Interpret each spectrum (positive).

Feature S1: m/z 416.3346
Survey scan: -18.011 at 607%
strong (>30%): 85.0287 [C4H5O2+] 416.3387 [precursor]
medium (5-30%): 145.0504 [C6H9O4+] 60.0813 [C3H10N+] 91.9519 103.0395 [C4H7O3+]
weak (<5%): 144.1027 [C7H14NO2+] 217.7644 177.2157 198.1230
Result: [M+H]+ of CAR 16:0;O, C23H45NO5 (rule-based lipid annotation). Eluted at 142 s. Collision energy 27.5.

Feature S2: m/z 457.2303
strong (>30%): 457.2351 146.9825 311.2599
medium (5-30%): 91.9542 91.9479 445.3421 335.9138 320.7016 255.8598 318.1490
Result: Unknown. Eluted at 145 s. Collision energy 27.5.

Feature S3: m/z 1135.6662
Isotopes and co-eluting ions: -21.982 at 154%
strong (>30%): 104.1073 [C5H14NO+] 184.0739 [C5H15NO4P+] 568.3418
medium (5-30%): 550.3320 86.0966 [C5H12N+] 507.2506 91.9491 508.2537 533.2556 532.2530
Result: The ion is C60H101N2O14P2+. Eluted at 152 s. Collision energy 27.5.

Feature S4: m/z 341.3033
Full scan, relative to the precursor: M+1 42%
strong (>30%): 341.3060 [precursor] 57.0704 [C4H9+] 71.0858 [C5H11+] 85.1014 [C6H13+]
medium (5-30%): 95.0859 [C7H11+] 57.0340 [C3H5O+] 109.1017 [C8H13+] 81.0701 [C6H9+] 97.1015 [C7H13+] 83.0857 [C6H11+]
Result: The ion is C21H41O3+. Likely class: Glycerolipids. Eluted at 234 s. Collision energy 27.5.

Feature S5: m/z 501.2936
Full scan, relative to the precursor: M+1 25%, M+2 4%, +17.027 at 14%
strong (>30%): 501.2963 [precursor] 146.9824 [C2H5NaO4P+]
medium (5-30%): 355.3208 [C22H43O3+] 91.9538 91.9485 169.1670 230.0252 60.9943 88.9794
Result: The ion is C24H47NaO7P+. This ion alone may not settle the call. Eluted at 263 s. Collision energy 27.5.

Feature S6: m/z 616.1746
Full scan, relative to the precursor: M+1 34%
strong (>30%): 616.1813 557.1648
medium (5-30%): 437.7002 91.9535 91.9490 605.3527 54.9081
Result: Unknown. Eluted at 263 s. Collision energy 27.5.

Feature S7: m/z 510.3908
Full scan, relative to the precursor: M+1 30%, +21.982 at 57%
strong (>30%): 104.1073 [C5H14NO+]
medium (5-30%): 184.0736 [C5H15NO4P+] 91.9499 91.9555 86.0965 [C5H12N+] 510.3942 [precursor] 381.7940 211.9695 403.0413 362.4149
Result: Likely formula C26H56NO6P ([M+H]+, ion C26H57NO6P+). Likely class: Glycerophospholipids. Eluted at 288 s. Collision energy 27.5.

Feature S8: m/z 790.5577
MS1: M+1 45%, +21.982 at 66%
strong (>30%): 184.0739 [C5H15NO4P+]
medium (5-30%): 89.0598
weak (<5%): 91.9536 86.0967 133.0862 185.0769 309.2786
Result: Likely formula C42H80NO10P ([M+H]+, ion C42H81NO10P+). Likely class: Glycerophospholipids. Eluted at 288 s. Collision energy 27.5.

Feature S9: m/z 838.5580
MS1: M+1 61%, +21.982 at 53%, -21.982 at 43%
strong (>30%): 184.0739 [C5H15NO4P+]
medium (5-30%): 89.0600 91.9519 309.2793 [C20H37O2+] 133.0861 86.0966 [C5H12N+] 87.0446 [C4H7O2+] 655.4912 508.1932 508.2715 [C23H43NO9P+]
Result: The ion is C46H81NO10P+. Likely class: Glycerophospholipids. Eluted at 289 s. Collision energy 27.5.

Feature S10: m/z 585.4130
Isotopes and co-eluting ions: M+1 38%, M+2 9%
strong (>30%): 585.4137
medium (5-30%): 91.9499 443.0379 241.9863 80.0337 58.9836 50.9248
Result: No confident match or formula. Eluted at 382 s. Collision energy 27.5.

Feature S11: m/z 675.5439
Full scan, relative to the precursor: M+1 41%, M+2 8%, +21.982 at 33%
strong (>30%): 184.0740 [C5H15NO4P+]
weak (<5%): 86.0966
Result: Likely formula C37H75N2O6P ([M+H]+, ion C37H76N2O6P+). Eluted at 413 s. Collision energy 27.5.

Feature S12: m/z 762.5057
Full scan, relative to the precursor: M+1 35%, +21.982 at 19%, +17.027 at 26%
strong (>30%): 184.0740 [C5H15NO4P+] 91.9525 621.4944 [C41H65O4+] 81.0702 [C6H9+] 95.0861 [C7H11+]
medium (5-30%): 309.2790 [C20H37O2+] 91.0550 [C7H7+] 311.2612 121.1017 [C9H13+] 67.0549 [C5H7+]
Result: The ion is C43H73NO8P+. Likely class: Glycerophospholipids. Eluted at 447 s. Collision energy 27.5.

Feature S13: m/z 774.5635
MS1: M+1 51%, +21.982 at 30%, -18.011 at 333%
strong (>30%): 184.0740 [C5H15NO4P+]
medium (5-30%): 91.9525
weak (<5%): 86.0968 [C5H12N+]
Result: The ion is C42H81NO9P+. Likely class: Glycerophospholipids. Eluted at 452 s. Collision energy 27.5.

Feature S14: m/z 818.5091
strong (>30%): 184.0740
medium (5-30%): 86.0967 [C5H12N+]
Result: [M+K]+ of PC 36:5, C44H78NO8P. This ion alone may not settle the call. Eluted at 470 s. Collision energy 27.5.

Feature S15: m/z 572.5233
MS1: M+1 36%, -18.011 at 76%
strong (>30%): 282.2798 [C18H36NO+] 60.0448 [C2H6NO+] 554.5170 [C34H68NO4+] 264.2701 [C18H34N+] 300.2901 [C18H38NO2+]
medium (5-30%): 265.2536 [C18H33O+] 536.5049 [C34H66NO3+] 91.9530 252.2695 [C17H34N+] 81.0699 [C6H9+]
Result: The ion is C34H70NO5+. Likely class: Sphingolipids. Eluted at 473 s. Collision energy 27.5.

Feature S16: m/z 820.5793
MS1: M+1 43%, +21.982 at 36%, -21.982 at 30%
strong (>30%): 184.0739 [C5H15NO4P+]
medium (5-30%): 86.0967 [C5H12N+] 91.9489 162.9562
weak (<5%): 91.9550 185.0766 469.1832 310.2879 297.1626 71.9598
Result: Best ion formula, uncertain: C47H83NO8P+. Eluted at 500 s. Collision energy 27.5.

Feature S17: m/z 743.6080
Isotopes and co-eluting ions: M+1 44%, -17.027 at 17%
strong (>30%): 184.0740 [C5H15NO4P+]
medium (5-30%): 91.9535 602.5254
weak (<5%): 86.0967 95.0857
Result: Lipid: SM 37:2;O2 (C42H83N2O6P, [M+H]+). Sum composition; the individual chains are not resolved. Eluted at 592 s. Collision energy 27.5.

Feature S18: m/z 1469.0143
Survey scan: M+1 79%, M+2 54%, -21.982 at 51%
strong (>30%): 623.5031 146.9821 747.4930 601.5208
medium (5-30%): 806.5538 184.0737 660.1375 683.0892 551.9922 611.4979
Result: Unassigned. Eluted at 607 s. Collision energy 27.5.

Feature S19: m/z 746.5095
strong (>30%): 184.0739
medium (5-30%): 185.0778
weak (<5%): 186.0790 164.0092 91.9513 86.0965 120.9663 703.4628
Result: The ion is C41H74NNaO7P+. Likely class: Glycerophospholipids. This ion alone may not settle the call. Eluted at 617 s. Collision energy 27.5.

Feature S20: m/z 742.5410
strong (>30%): 184.0740 [C5H15NO4P+]
weak (<5%): 86.0967
Result: [M+H]+ of PE 36:3, C41H76NO8P. Eluted at 618 s. Collision energy 27.5.

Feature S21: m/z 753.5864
strong (>30%): 184.0739
medium (5-30%): 570.5236 86.0966 [C5H12N+]
weak (<5%): 146.9824 694.5176
Result: The ion is C41H83N2NaO6P+. Likely class: Sphingolipids. Eluted at 632 s. Collision energy 27.5.

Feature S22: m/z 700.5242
strong (>30%): 337.2745 [C21H37O3+]
medium (5-30%): 364.2628 91.9531 266.2854 [C18H36N+] 95.0860 [C7H11+] 81.0704 [C6H9+] 83.0856 [C6H11+] 109.1017 [C8H13+] 67.0546 [C5H7+] 69.0700 [C5H9+]
Result: The ion is C39H75NO7P+. Eluted at 639 s. Collision energy 27.5.

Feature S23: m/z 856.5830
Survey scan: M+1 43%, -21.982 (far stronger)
strong (>30%): 673.5193 146.9822 [C2H5NaO4P+] 184.0738 86.0966 [C5H12N+]
medium (5-30%): 651.5327 185.0780 91.9495 797.5054 91.9547 186.0802
Result: [M+Na]+ of PC 40:6, C48H84NO8P. This ion alone may not settle the call. Eluted at 643 s. Collision energy 27.5.

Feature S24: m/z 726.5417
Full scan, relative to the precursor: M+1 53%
strong (>30%): 337.2744 [C21H37O3+]
medium (5-30%): 91.9501 390.2783 95.0857 [C7H11+] 81.0700 [C6H9+] 292.3011 [C20H38N+] 71.0857 [C5H11+] 69.0703 [C5H9+] 57.0703 [C4H9+] 339.2898 [C21H39O3+]
Result: The ion is C41H77NO7P+. Likely class: Glycerophospholipids. Eluted at 643 s. Collision energy 27.5.

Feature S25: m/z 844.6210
strong (>30%): 184.0739 [C5H15NO4P+]
medium (5-30%): 91.9489 91.9554 86.0966 [C5H12N+]
weak (<5%): 494.6981 723.8306 114.9625 374.3774 188.0759
Result: ether phosphatidylcholine; PC O-42:8; C50H86NO7P; [M+H]+. Eluted at 682 s. Collision energy 27.5.

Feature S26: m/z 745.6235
strong (>30%): 184.0740 [C5H15NO4P+]
medium (5-30%): 604.5399
weak (<5%): 95.0858 [C7H11+] 81.0702 [C6H9+] 86.0966 [C5H12N+] 71.0859 109.1014 67.0545 57.0704 85.1014
Result: Likely formula C42H85N2O6P ([M+H]+, ion C42H86N2O6P+). Eluted at 697 s. Collision energy 27.5.

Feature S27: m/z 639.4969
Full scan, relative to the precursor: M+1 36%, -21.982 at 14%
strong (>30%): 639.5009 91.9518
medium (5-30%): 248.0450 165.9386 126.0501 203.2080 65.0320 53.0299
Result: No confident match or formula. Eluted at 698 s. Collision energy 27.5.

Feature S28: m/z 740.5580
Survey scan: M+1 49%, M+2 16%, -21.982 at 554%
strong (>30%): 146.9822 [C2H5NaO4P+] 184.0739 86.0966 [C5H12N+] 91.9515
medium (5-30%): 681.4882 [C37H71NaO7P+] 279.2682 71.0858 [C5H11+] 69.0338 [C4H5O+] 535.5071 57.0703 [C4H9+]
Result: The ion is C40H80NNaO7P+. Likely class: Glycerophospholipids. Eluted at 701 s. Collision energy 27.5.

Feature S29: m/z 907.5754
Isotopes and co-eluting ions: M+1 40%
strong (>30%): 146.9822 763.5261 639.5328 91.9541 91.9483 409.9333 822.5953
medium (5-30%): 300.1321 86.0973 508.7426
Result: No confident match or formula. Eluted at 745 s. Collision energy 27.5.

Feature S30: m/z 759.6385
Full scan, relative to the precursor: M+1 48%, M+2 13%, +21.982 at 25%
strong (>30%): 184.0740 [C5H15NO4P+]
weak (<5%): 86.0966
Result: [M+H]+ of SM 38:1;O2, C43H87N2O6P. Eluted at 768 s. Collision energy 27.5.

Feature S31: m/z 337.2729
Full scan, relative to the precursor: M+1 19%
strong (>30%): 337.2745 [precursor] 81.0702 [C6H9+] 95.0858 [C7H11+] 67.0546 [C5H7+] 69.0702 [C5H9+]
medium (5-30%): 109.1017 [C8H13+] 83.0858 [C6H11+] 97.1016 [C7H13+] 123.1171 [C9H15+] 57.0340 [C3H5O+]
Result: The ion is C21H37O3+. Eluted at 772 s. Collision energy 27.5.

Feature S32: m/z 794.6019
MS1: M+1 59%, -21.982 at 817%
strong (>30%): 146.9823 [C2H5NaO4P+] 735.5314 [C41H77NaO7P+] 86.0967 [C5H12N+] 184.0740 57.0704 [C4H9+] 71.0858 [C5H11+] 611.5392 85.1015 [C6H13+]
medium (5-30%): 589.5579 57.0340 [C3H5O+]
Result: [M+Na]+ of PC O-36:2, C44H86NO7P. This ion alone may not settle the call. Eluted at 774 s. Collision energy 27.5.

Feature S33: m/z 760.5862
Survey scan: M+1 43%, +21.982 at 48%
strong (>30%): 184.0740 [C5H15NO4P+]
weak (<5%): 185.0776 86.0966
Result: [M+H]+ of PC 34:1, C42H82NO8P. Eluted at 788 s. Collision energy 27.5.

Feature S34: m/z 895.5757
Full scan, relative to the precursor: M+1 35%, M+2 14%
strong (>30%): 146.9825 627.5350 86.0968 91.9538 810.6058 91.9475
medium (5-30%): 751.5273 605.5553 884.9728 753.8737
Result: No annotation. Eluted at 796 s. Collision energy 27.5.

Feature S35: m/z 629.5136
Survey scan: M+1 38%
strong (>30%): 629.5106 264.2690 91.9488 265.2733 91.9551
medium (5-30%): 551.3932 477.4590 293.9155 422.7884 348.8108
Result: Unassigned. Eluted at 817 s. Collision energy 27.5.

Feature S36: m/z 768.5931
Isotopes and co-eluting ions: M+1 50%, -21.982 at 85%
strong (>30%): 184.0738 [C5H15NO4P+] 57.0704 [C4H9+] 85.1015 [C6H13+] 71.0858 [C5H11+]
medium (5-30%): 91.9500 57.0340 [C3H5O+] 627.5736 [C42H75O3+] 154.0874 [C8H12NO2+] 352.0658 401.1989
Result: Formula only (level 4): ion C44H83NO7P+; adduct uncertain. Eluted at 846 s. Collision energy 27.5.

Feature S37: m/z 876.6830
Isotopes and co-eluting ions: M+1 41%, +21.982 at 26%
strong (>30%): 184.0739 [C5H15NO4P+]
medium (5-30%): 91.9540 86.0964 [C5H12N+] 185.0779 146.9815 657.5905 738.0267
weak (<5%): 683.6245 566.1725 156.0628
Result: Likely formula C52H94NO7P ([M+H]+, ion C52H95NO7P+). Likely class: Glycerophospholipids. Eluted at 857 s. Collision energy 27.5.

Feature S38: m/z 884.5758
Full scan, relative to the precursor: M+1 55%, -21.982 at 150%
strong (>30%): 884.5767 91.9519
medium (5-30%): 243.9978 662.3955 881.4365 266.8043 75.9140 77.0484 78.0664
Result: Unassigned. Eluted at 860 s. Collision energy 27.5.

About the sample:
Organism or sample type: Mus musculus
Acquired on: Thermo Q Exactive Orbitrap
Sample metadata: material: blood plasma; medium: control diet; treatment: vehicle; chromatography: Reversed phase; Thermo Acclaim C30 (150 x 2.1mm,3um); sample source: Plasma; diet: ctrl
Study: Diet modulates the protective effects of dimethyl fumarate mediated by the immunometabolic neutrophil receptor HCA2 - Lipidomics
